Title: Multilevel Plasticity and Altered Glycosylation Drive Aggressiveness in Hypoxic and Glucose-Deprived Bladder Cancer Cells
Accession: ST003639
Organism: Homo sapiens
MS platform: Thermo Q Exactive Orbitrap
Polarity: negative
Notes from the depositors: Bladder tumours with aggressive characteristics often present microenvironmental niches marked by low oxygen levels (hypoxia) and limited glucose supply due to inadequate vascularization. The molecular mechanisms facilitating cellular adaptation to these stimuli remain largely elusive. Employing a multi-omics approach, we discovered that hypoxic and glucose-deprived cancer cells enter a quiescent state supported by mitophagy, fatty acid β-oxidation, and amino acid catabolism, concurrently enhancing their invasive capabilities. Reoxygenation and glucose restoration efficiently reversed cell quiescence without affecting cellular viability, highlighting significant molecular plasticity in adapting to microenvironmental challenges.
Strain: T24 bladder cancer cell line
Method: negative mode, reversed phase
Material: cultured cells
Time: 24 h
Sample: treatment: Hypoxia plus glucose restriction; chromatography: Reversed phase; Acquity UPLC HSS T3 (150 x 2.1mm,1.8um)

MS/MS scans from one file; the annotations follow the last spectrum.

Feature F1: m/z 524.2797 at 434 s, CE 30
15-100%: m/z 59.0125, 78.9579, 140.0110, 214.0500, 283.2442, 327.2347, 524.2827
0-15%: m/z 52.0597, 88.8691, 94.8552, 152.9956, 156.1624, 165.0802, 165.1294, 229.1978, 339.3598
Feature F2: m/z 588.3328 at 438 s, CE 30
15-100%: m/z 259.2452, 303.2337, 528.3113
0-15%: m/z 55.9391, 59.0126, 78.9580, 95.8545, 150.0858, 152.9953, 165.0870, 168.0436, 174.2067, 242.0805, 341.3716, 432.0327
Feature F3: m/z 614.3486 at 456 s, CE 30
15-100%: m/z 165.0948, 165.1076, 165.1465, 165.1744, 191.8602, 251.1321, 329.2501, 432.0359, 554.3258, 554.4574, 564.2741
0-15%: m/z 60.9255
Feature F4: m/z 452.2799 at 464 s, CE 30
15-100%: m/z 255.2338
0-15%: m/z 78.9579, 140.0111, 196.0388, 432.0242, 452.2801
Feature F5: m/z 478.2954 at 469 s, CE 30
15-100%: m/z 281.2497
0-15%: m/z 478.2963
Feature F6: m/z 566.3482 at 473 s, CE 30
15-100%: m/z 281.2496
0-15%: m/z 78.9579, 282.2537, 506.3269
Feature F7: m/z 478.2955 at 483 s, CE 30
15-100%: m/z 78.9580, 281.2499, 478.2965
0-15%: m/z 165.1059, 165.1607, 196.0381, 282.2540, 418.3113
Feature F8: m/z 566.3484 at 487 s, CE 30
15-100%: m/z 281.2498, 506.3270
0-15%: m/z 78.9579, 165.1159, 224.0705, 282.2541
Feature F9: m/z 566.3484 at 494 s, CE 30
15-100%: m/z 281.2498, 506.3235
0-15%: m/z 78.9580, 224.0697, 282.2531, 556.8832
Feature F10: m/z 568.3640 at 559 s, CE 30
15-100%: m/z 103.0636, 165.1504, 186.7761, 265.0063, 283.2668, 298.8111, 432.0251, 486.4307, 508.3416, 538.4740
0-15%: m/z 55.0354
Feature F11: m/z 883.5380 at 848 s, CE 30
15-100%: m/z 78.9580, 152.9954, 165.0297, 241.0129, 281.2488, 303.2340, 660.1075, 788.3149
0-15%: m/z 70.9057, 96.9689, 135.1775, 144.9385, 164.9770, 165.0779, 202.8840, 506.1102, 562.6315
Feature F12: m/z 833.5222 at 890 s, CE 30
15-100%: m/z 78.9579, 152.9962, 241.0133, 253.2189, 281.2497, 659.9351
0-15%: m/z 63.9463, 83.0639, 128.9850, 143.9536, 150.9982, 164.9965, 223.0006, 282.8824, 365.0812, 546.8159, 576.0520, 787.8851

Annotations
F1 (524.2797): LPE 22:6, C27H44NO7P, [M-H]-; lysophosphatidylethanolamine by its class-specific fragments.
Peak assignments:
m/z 152.9956 C3H6O5P-
m/z 165.0802 C9H11NO2-•
m/z 165.1294 C11H17O-
m/z 214.0500 C5H13NO6P-
m/z 229.1978 C17H25-
m/z 283.2442 C21H31-
m/z 327.2347 C22H31O2-
m/z 524.2827 C27H43NO7P- precursor
F2 (588.3328): Level 3: LPC 20:4 | C28H50NO7P | [M+HCOO]-.
Peak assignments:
m/z 168.0436 C4H11NO4P-
m/z 242.0805 C7H17NO6P-
m/z 259.2452 C19H31-
m/z 303.2337 C20H31O2-
m/z 528.3113 C27H47NO7P- (loss of C2H4O2)
F3 (614.3486): LPC 22:5, C30H52NO7P, [M+HCOO]-; lysophosphatidylcholine by its class-specific fragments.
Peak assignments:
m/z 251.1321 C17H17NO-•
m/z 329.2501 C22H33O2-
m/z 554.3258 C29H49NO7P- (loss of C2H4O2)
F4 (452.2799): Level 3: LPE 16:0 | C21H44NO7P | [M-H]-.
Peak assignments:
m/z 196.0388 C5H11NO5P-
m/z 255.2338 C16H31O2-
m/z 452.2801 C21H43NO7P- precursor
F5 (478.2954): Level 3: LPE 18:1 | C23H46NO7P | [M-H]-.
Peak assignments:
m/z 281.2497 C18H33O2-
m/z 478.2963 C23H45NO7P- precursor
F6 (566.3482): [M+HCOO]- of LPC 18:1, C26H52NO7P (rule-based lipid annotation).
Peak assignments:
m/z 281.2496 C18H33O2-
m/z 506.3269 C25H49NO7P- (loss of C2H4O2)
F7 (478.2955): lysophosphatidylethanolamine; LPE 18:1; C23H46NO7P; [M-H]-. The chain is known only by its carbons and double bonds.
Peak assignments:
m/z 281.2499 C18H33O2-
m/z 478.2965 C23H45NO7P- precursor
F8 (566.3484): Fragments are those of a lysophosphatidylcholine. Mass fits LPC 18:1, C26H52NO7P, as [M+HCOO]-.
Peak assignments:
m/z 281.2498 C18H33O2-
m/z 506.3270 C25H49NO7P- (loss of C2H4O2)
F9 (566.3484): Lipid: LPC 18:1 (C26H52NO7P, [M+HCOO]-).
Peak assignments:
m/z 224.0697 C7H15NO5P-
m/z 281.2498 C18H33O2-
F10 (568.3640): Lipid: LPC 18:0 (C26H54NO7P, [M+HCOO]-).
Peak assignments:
m/z 283.2668 C18H35O2-
m/z 508.3416 C25H51NO7P- (loss of C2H4O2)
F11 (883.5380): Head-group and chain ions give phosphatidylinositol: PI 18:1_20:4, C47H81O13P, [M-H]-.
Peak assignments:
m/z 152.9954 C3H6O5P-
m/z 165.0779 C6H13O5-
m/z 241.0129 C6H10O8P-
m/z 281.2488 C18H33O2-
m/z 303.2340 C20H31O2-
F12 (833.5222): Level 3: PI 16:1_18:1 | C43H79O13P | [M-H]-.
Peak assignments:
m/z 152.9962 C3H6O5P-
m/z 164.9965 C4H6O5P-
m/z 241.0133 C6H10O8P-
m/z 253.2189 C16H29O2-
m/z 281.2497 C18H33O2-
m/z 365.0812 C17H18O7P-
